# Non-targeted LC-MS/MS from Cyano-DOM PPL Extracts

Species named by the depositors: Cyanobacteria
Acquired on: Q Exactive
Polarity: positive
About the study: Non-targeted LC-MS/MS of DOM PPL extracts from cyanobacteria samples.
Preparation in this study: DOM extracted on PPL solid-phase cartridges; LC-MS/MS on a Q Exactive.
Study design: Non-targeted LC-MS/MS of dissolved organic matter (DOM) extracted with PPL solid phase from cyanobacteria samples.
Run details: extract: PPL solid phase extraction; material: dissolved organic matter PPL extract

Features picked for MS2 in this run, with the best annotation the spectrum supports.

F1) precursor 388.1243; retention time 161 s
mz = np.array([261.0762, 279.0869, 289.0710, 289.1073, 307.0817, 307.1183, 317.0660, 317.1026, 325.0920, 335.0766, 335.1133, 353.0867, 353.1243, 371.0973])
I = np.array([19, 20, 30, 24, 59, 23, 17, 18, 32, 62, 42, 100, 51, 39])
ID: C16H22NO10+; most likely C16H18O10 as [M+NH4]+. No structure assigned. Estimated probability 0.92.

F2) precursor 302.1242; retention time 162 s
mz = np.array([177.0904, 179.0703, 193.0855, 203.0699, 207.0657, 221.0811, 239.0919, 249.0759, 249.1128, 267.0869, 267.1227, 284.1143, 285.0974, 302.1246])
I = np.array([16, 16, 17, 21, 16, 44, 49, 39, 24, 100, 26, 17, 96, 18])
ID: Tentative composition C13H20NO7+. Estimated probability 0.67.

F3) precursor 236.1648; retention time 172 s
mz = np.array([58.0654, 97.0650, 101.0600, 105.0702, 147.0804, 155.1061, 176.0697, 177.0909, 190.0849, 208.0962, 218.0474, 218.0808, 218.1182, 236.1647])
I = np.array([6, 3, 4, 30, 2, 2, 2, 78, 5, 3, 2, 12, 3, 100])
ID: The ion is C14H22NO2+. Estimated probability 1.00.

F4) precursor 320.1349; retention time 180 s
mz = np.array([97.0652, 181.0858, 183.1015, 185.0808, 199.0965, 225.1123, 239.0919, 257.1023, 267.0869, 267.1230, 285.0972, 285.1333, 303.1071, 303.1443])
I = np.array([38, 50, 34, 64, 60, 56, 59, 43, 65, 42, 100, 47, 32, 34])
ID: C13H22NO8+; most likely C13H18O8 as [M+NH4]+. No structure assigned. Estimated probability 0.85.

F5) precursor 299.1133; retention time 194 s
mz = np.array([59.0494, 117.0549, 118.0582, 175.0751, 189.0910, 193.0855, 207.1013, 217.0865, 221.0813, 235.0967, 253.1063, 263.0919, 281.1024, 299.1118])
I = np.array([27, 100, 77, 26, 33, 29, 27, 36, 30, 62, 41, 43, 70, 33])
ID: The ion is C14H19O7+. Estimated probability 0.99.

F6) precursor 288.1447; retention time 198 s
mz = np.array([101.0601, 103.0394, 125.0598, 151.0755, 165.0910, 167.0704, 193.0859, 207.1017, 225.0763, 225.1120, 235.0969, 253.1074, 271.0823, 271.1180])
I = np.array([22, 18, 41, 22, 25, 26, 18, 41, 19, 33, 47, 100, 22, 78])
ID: The ion is C13H22NO6+. Estimated probability 1.00.

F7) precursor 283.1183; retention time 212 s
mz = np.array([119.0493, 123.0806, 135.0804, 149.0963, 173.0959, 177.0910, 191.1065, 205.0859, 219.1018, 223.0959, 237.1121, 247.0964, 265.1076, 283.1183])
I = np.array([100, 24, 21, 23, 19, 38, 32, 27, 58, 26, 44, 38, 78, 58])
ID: The ion is C14H19O6+. Estimated probability 0.99.

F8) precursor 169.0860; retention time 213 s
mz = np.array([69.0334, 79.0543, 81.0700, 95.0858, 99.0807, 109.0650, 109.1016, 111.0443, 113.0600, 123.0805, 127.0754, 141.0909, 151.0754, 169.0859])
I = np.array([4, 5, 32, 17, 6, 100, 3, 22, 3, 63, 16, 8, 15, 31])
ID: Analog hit: 3-hydroxy-4,6-nonadienoic acid | CCC=CC=CC(O)CC(=O)O | [M+H-H2O]+ | delta +15.9949 | +O. (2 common, 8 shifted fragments) Ion formula C9H13O3+. The scaffold is a hypothesis.

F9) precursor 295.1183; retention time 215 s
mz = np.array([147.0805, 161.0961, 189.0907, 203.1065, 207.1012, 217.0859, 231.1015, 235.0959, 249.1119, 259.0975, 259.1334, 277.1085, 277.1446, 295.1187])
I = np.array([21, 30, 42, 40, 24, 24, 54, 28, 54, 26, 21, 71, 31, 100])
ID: The ion is C15H19O6+. Estimated probability 0.99.

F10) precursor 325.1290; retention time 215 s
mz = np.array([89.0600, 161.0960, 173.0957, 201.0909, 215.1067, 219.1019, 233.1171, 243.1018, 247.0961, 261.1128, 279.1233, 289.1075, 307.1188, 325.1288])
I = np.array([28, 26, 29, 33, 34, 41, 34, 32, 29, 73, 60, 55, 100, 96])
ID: The ion is C16H21O7+. Estimated probability 1.00.

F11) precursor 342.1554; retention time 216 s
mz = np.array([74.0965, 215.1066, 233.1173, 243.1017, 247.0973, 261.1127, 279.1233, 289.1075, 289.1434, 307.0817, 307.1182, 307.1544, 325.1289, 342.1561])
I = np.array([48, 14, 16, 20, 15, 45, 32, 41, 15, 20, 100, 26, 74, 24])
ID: The ion is C16H24NO7+. Estimated probability 1.00.

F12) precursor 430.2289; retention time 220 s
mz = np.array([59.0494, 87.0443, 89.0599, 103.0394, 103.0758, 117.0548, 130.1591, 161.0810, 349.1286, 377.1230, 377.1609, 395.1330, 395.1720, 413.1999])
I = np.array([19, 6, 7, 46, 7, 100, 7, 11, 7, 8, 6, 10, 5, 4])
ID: C17H36NO11+; most likely C17H32O11 as [M+NH4]+. No structure assigned. Likely class: Carboxylic acids and derivatives. Estimated probability 0.97.
Candidates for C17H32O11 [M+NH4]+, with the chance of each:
- 0.44 COC(=O)COCCOCCOCCOCCOCCOCCOCC(=O)O
- 0.56 other

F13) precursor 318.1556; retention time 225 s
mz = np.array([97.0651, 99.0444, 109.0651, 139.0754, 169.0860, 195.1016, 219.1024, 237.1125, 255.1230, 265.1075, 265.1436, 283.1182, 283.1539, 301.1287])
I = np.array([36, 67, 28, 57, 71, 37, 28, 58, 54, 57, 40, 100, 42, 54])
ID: C14H24NO7+; most likely C14H20O7 as [M+NH4]+. No structure assigned. Estimated probability 0.99.

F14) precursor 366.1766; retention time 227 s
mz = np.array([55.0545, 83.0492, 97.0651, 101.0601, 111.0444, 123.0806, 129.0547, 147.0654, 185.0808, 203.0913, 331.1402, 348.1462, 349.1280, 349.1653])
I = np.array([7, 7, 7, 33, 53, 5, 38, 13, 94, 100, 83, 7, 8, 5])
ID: C15H28NO9+; most likely C15H24O9 as [M+NH4]+. No structure assigned. Estimated probability 0.97.
Candidates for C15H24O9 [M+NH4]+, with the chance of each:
- 0.30 O=C(O)CCCCC(=O)OCC(CO)OC(=O)CCCCC(=O)O
- 0.10 O=C(O)CCCCC(=O)OCC(O)COC(=O)CCCCC(=O)O (in silico)
- 0.60 other

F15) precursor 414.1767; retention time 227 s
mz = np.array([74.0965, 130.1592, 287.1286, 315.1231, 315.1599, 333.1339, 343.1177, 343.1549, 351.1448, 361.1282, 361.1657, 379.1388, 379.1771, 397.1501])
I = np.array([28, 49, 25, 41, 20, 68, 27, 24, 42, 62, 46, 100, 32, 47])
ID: The ion is C19H28NO9+. Estimated probability 1.00.

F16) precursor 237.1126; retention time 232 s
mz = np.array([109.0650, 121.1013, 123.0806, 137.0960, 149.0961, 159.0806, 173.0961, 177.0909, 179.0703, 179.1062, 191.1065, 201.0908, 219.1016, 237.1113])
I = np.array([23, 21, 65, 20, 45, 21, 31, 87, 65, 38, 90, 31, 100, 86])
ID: The ion is C13H17O4+. Estimated probability 1.00.

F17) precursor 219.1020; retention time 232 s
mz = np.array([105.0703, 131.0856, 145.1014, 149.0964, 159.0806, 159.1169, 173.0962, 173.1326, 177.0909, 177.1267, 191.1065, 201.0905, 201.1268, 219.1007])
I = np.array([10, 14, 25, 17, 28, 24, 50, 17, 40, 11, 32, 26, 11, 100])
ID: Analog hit: artemisinin | CC1CCC2C(C)C(=O)OC3OC4(C)CCC1C32OO4 | [M+H-2H2O]+ | delta -28.0313 | -C2H4. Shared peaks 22, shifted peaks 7. That gives C13H15O3+. The link is tentative. May be an in-source fragment of F16.

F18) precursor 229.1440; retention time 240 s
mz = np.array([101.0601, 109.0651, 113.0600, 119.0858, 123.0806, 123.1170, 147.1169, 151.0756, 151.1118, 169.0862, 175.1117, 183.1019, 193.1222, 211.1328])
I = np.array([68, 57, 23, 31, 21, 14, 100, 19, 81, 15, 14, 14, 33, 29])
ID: C12H21O4+; most likely C12H20O4 as [M+H]+. No structure assigned. Estimated probability 0.97.

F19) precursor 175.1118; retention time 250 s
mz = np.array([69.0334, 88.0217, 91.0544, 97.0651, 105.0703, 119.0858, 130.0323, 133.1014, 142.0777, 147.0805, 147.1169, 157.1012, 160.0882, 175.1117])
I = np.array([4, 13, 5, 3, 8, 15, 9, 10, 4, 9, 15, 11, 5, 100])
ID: The ion is C12H15O+. Estimated probability 0.99.

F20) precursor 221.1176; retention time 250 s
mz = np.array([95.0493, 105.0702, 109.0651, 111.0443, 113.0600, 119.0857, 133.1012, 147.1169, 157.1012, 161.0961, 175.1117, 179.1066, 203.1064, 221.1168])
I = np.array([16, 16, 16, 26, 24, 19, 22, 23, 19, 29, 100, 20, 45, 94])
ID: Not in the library, but it fragments like Terrecyclic Acid (C=C1C(=O)CC2C3CCC(C(=O)O)C12CC3(C)C) offset by -28.0313 = -C2H4. 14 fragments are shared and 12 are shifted. So [M+H]+ of C13H16O3. Treat the relationship as a lead only.

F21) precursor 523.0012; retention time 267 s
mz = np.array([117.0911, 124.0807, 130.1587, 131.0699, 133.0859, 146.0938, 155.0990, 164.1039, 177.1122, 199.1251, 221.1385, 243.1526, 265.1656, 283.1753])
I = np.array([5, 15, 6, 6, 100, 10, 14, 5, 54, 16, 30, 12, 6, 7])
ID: No confident match or formula.

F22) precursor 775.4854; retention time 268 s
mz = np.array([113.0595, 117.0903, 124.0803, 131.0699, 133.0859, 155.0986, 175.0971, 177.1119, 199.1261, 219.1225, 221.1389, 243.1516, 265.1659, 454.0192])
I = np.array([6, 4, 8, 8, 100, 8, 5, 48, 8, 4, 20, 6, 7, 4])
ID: Unassigned.

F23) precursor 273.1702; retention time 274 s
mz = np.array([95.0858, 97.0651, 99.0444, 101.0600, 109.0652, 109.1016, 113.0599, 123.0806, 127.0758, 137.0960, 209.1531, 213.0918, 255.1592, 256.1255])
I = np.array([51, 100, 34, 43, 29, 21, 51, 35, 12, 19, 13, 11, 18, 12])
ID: C14H25O5+; most likely C14H24O5 as [M+H]+. No structure assigned. Estimated probability 0.87.

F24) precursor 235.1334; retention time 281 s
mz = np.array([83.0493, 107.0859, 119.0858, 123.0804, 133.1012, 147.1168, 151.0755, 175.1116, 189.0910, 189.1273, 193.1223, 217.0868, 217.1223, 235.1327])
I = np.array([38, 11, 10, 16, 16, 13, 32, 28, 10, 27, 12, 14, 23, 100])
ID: The ion is C14H19O3+. Estimated probability 1.00.

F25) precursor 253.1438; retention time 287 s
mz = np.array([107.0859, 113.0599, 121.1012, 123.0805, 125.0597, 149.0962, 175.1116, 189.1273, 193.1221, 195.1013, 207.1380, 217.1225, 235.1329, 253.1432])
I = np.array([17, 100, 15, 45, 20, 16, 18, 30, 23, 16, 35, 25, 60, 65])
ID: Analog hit: artemisinin | CC1CCC2C(C)C(=O)OC3OC4(C)CCC1C32OO4 | [M+H-H2O]+ | delta -12.0000 | -C. 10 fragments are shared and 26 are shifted. That gives C14H21O4+. Treat the relationship as a lead only.

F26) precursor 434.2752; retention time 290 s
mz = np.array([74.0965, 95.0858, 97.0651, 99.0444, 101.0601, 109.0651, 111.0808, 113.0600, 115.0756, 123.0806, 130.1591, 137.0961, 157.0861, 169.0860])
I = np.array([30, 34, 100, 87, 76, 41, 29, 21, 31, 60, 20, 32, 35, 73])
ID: Tentative composition C21H40NO8+. Estimated probability 0.89.

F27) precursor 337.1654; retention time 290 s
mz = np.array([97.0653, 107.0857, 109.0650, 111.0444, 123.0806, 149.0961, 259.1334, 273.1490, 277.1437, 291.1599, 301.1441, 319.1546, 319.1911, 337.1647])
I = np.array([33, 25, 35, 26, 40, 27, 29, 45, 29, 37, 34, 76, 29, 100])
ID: The ion is C18H25O6+. Estimated probability 0.99.

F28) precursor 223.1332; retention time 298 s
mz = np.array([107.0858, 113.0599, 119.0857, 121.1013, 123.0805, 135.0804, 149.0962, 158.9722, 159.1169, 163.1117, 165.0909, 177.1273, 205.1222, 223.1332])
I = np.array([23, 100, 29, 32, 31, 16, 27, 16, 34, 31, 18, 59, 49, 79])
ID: The ion is C13H19O3+. Estimated probability 1.00.

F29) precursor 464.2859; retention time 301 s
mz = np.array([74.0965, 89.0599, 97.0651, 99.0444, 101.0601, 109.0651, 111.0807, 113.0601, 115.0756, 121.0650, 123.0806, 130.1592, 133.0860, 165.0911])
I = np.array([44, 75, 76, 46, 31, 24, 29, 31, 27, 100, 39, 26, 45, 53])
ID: The ion is C22H42NO9+. Estimated probability 0.97.

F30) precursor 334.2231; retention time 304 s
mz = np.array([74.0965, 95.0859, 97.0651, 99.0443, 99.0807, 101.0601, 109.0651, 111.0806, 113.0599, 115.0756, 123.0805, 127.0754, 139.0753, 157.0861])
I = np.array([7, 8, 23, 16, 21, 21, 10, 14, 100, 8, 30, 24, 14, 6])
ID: C16H32NO6+; most likely C16H28O6 as [M+NH4]+. No structure assigned. Estimated probability 0.94.

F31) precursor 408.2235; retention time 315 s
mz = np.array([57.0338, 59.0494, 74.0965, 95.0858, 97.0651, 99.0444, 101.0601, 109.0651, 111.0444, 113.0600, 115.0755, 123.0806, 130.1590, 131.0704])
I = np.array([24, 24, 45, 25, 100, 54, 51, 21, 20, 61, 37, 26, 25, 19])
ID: The ion is C18H34NO9+. Estimated probability 1.00.

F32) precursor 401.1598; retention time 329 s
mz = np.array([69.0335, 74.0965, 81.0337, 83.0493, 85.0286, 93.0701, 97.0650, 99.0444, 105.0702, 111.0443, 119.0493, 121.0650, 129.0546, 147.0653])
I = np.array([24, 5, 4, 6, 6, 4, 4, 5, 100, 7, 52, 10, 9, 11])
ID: Tentative composition C22H25O7+. Estimated probability 0.82.

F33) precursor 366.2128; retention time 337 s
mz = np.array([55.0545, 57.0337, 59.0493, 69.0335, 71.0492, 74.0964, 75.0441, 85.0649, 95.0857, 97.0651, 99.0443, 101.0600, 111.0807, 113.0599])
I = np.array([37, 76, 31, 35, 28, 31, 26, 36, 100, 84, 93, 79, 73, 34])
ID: The ion is C16H32NO8+. Estimated probability 0.97.
